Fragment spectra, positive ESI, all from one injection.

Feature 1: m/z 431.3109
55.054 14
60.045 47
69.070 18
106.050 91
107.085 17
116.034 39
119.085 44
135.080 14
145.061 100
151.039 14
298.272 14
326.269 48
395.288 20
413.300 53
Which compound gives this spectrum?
Likely formula C22H42N2O6 ([M+H]+, ion C22H43N2O6+). Likely class: Carboxylic acids and derivatives. tR 7.6 min.
Chance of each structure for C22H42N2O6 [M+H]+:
  N-3-hydroxy-13-methyl-hexadecanoyl glycyl-serine, CC(C)CCCCCCCCCCCC(O)CC(=O)NCC(=O)NC(CO)C(=O)O: 0.30
  CCCCCCCCCCCCCCC(O)CC(=O)NCC(=O)NC(CO)C(=O)O (in silico): 0.03
  CCCC(C)CCCCCCCCCC(O)CC(=O)NCC(=O)NC(CO)C(=O)O: 0.03
  something else: 0.64
Peak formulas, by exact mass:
  413.300 C22H41N2O5+ (H2O lost)
  395.288 C22H39N2O4+ (2 H2O lost)
  326.269 C19H36NO3+ (C3H7NO3 lost)
  151.039 C8H7O3+
  145.061 C5H9N2O3+
  135.080 C9H11O+
  119.085 C9H11+
  116.034 C4H6NO3+
  107.085 C8H11+
  106.050 C3H8NO3+
  69.070 C5H9+
  60.045 C2H6NO+
  55.054 C4H7+

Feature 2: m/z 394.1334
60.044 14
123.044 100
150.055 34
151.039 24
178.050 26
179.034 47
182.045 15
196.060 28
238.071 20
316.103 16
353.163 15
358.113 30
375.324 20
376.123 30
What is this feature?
Composition C15H24NO11+; not identified further. tR 7.6 min.
Peak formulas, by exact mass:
  376.123 C15H22NO10+ (H2O lost)
  358.113 C15H20NO9+ (2 H2O lost)
  316.103 C13H18NO8+ (C2H6O3 lost)
  196.060 C9H10NO4+ (C6H14O7 lost)
  182.045 C8H8NO4+
  179.034 C9H7O4+
  178.050 C9H8NO3+
  151.039 C8H7O3+
  150.055 C8H8NO2+
  123.044 C7H7O2+
  60.044 C2H6NO+

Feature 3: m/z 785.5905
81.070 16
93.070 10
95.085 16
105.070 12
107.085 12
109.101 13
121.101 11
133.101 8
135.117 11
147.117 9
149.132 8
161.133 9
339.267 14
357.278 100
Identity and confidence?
Composition C48H81O8+; not identified further. Likely class: Steroids and steroid derivatives. tR 7.5 min.
Chance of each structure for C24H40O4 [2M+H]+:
  Deoxycholic acid, CC(CCC(=O)O)C1CCC2C3CCC4CC(O)CCC4(C)C3CC(O)C12C: 0.30
  ChenoDeoxyCholic acid, CC(CCC(=O)O)C1CCC2C3C(O)CC4CC(O)CCC4(C)C3CCC12C: 0.04
  something else: 0.66
Peak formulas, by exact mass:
  357.278 C24H37O2+
  339.267 C24H35O+
  161.133 C12H17+
  149.132 C11H17+
  147.117 C11H15+
  135.117 C10H15+
  133.101 C10H13+
  121.101 C9H13+
  109.101 C8H13+
  107.085 C8H11+
  105.070 C8H9+
  95.085 C7H11+
  93.070 C7H9+
  81.070 C6H9+

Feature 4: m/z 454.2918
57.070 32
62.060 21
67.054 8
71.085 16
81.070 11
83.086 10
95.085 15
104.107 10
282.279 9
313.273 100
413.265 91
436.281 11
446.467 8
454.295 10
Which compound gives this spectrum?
Composition C21H45NO7P+; not identified further. tR 7.5 min.
Peak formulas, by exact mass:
  454.295 C21H45NO7P+ (precursor)
  436.281 C21H43NO6P+ (H2O lost)
  413.265 C19H42O7P+ (C2H3N lost)
  313.273 C19H37O3+ (C2H8NO4P lost)
  282.279 C18H36NO+ (C3H9O6P lost)
  104.107 C5H14NO+
  95.085 C7H11+
  83.086 C6H11+
  81.070 C6H9+
  71.085 C5H11+
  67.054 C5H7+
  62.060 C2H8NO+
  57.070 C4H9+

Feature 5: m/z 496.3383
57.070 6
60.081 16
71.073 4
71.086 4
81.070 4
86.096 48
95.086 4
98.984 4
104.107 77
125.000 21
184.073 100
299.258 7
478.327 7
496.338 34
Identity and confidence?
lysophosphatidylcholine; LPC 16:0; C24H50NO7P; [M+H]+. tR 7.6 min.
Peak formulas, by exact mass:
  496.338 C24H51NO7P+ (precursor)
  478.327 C24H49NO6P+ (H2O lost)
  299.258 C18H35O3+ (C6H16NO4P lost)
  184.073 C5H15NO4P+
  125.000 C2H6O4P+
  104.107 C5H14NO+
  98.984 H4O4P+
  95.086 C7H11+
  86.096 C5H12N+
  81.070 C6H9+
  60.081 C3H10N+
  57.070 C4H9+

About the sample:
Sample origin: Mus musculus
MS platform: Q Exactive
Study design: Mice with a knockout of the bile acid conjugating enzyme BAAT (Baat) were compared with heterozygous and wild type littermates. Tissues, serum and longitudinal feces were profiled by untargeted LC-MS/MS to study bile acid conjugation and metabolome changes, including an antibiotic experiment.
Material: feces
Genotype: wild type
Extract: 70% methanol
Title: BAAT knockout mouse metabolome
Accession: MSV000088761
